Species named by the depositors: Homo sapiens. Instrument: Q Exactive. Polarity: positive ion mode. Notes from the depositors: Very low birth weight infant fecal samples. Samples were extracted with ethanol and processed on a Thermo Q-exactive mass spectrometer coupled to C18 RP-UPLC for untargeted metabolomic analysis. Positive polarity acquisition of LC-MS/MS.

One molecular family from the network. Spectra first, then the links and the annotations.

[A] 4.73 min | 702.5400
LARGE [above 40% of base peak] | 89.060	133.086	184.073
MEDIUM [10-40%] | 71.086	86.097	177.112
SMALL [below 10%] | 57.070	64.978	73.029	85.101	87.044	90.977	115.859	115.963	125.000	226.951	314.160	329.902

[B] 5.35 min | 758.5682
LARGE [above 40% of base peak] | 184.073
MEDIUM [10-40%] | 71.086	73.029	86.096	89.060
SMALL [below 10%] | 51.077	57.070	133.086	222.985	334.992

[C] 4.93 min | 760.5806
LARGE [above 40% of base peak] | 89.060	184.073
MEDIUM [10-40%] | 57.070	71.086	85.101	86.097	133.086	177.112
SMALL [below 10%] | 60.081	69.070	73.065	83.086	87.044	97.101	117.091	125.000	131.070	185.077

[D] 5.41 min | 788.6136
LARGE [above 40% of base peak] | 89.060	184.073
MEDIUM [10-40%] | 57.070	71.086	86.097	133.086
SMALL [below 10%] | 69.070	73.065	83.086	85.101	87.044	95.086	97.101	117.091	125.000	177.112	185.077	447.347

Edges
D = C +C2H4 (28.033)
C = A +C3H6O (58.041)
B = A +C3H4O (56.028)

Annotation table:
C: Peaks explained: 184.073 C5H15NO4P+, 71.086 C5H11+. Lipid: PC 34:1 (C42H82NO8P, [M+H]+). Only the total of carbons and double bonds is known.
D: Peaks explained: 184.073 C5H15NO4P+, 86.097 C5H12N+, 71.086 C5H11+, 57.070 C4H9+. Lipid: PC 36:1 (C44H86NO8P, [M+H]+). Only the total of carbons and double bonds is known.
A: Main product ions: 184.073 C5H15NO4P+, 87.044 C4H7O2+, 86.097 C5H12N+, 85.101 C6H13+, 73.029 C3H5O2+, 71.086 C5H11+. The ion is best explained as C39H77NO7P+.
B: Assigned ions: 184.073 C5H15NO4P+, 73.029 C3H5O2+. Fragments are those of a phosphatidylcholine. Mass fits PC 34:2, C42H80NO8P, as [M+H]+. Only the total of carbons and double bonds is known.
